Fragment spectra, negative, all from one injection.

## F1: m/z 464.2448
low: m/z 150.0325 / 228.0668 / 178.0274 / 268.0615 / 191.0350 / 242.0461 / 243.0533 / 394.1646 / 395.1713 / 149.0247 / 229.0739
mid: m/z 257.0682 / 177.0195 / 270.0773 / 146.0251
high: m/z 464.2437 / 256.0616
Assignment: C28H34NO5-; most likely C28H35NO5 as [M-H]-. No structure assigned. Confidence 0.94. CE 27.5.
Annotated peaks: 150.0325: C8H6O3-• | 177.0195: C9H5O4- | 191.0350: C10H7O4- | 228.0668: C13H10NO3- | 242.0461: C13H8NO4- | 256.0616: C14H10NO4- | 268.0615: C15H10NO4- | 270.0773: C15H12NO4- | 464.2437: precursor

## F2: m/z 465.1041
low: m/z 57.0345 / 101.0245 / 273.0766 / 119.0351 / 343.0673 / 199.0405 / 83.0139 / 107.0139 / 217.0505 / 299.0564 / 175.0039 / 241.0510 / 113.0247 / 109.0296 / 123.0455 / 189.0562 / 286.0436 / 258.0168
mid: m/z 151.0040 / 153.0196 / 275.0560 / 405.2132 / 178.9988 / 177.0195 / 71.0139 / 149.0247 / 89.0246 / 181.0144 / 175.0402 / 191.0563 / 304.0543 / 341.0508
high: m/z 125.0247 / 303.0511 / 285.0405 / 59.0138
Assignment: Level 3: C21H22O12 | [M-H]- | Taxifolin 7-glucoside or isomer | C1(c2ccc(O)c(O)c2)Oc2cc(OC3OC(CO)C(O)C(O)C3O)cc(O)c2C(=O)C1O. Class: Phenylpropanoids and polyketides > Flavonoids. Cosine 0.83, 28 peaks. CE 27.5.
Annotated peaks: 57.0345: C3H5O- | 83.0139: C4H3O2- | 109.0296: C6H5O2- | 123.0455: C7H7O2- | 125.0247: C6H5O3- | 149.0247: C8H5O3- | 153.0196: C7H5O4- | 175.0402: C10H7O3- | 177.0195: C9H5O4- | 181.0144: C8H5O5- | 189.0562: C11H9O3- | 199.0405: C12H7O3- | 217.0505: C12H9O4- | 241.0510: C14H9O4- | 275.0560: C14H11O6- | 285.0405: C15H9O6- | 299.0564: C16H11O6- | 303.0511: C15H11O7- | 341.0508: C14H13O10- | 343.0673: C14H15O10-

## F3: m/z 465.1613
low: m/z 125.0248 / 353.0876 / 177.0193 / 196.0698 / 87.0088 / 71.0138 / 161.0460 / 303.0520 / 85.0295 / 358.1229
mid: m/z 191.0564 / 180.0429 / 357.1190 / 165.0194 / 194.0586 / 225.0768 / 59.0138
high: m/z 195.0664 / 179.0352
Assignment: Ion formula probably C19H29O13-. Confidence 0.78. CE 27.5.
Annotated peaks: 59.0138: C2H3O2- | 71.0138: C3H3O2- | 87.0088: C3H3O3- | 125.0248: C6H5O3- | 161.0460: C6H9O5- | 165.0194: C8H5O4- | 177.0193: C9H5O4- | 179.0352: C9H7O4- | 180.0429: C9H8O4-• | 191.0564: C7H11O6- | 194.0586: C10H10O4-• | 195.0664: C10H11O4- | 225.0768: C11H13O5- | 353.0876: C16H17O9- | 357.1190: C16H21O9-

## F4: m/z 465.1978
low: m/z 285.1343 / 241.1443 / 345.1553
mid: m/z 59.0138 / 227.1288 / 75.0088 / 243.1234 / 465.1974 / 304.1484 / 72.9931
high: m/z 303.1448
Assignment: C20H33O12-; most likely C20H34O12 as [M-H]-. No structure assigned. Confidence 0.94. CE 27.5.
Annotated peaks: 59.0138: C2H3O2- | 72.9931: C2HO3- | 75.0088: C2H3O3- | 227.1288: C12H19O4- | 241.1443: C13H21O4- | 243.1234: C12H19O5- | 285.1343: C14H21O6- | 303.1448: C14H23O7- | 465.1974: precursor

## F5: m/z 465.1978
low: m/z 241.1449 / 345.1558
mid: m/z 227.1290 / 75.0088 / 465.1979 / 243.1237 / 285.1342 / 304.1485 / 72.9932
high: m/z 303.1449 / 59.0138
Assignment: Ion formula C20H33O12-; adduct and structure open. Confidence 0.94. CE 27.5.
Annotated peaks: 59.0138: C2H3O2- | 72.9932: C2HO3- | 75.0088: C2H3O3- | 227.1290: C12H19O4- | 241.1449: C13H21O4- | 243.1237: C12H19O5- | 285.1342: C14H21O6- | 303.1449: C14H23O7- | 465.1979: precursor

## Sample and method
Species named by the depositors: Hypericum longistylum
Instrument: Q Exactive
Project: Reference metabolome of Hypericum longistylum, several tissues, redundant spectra removed
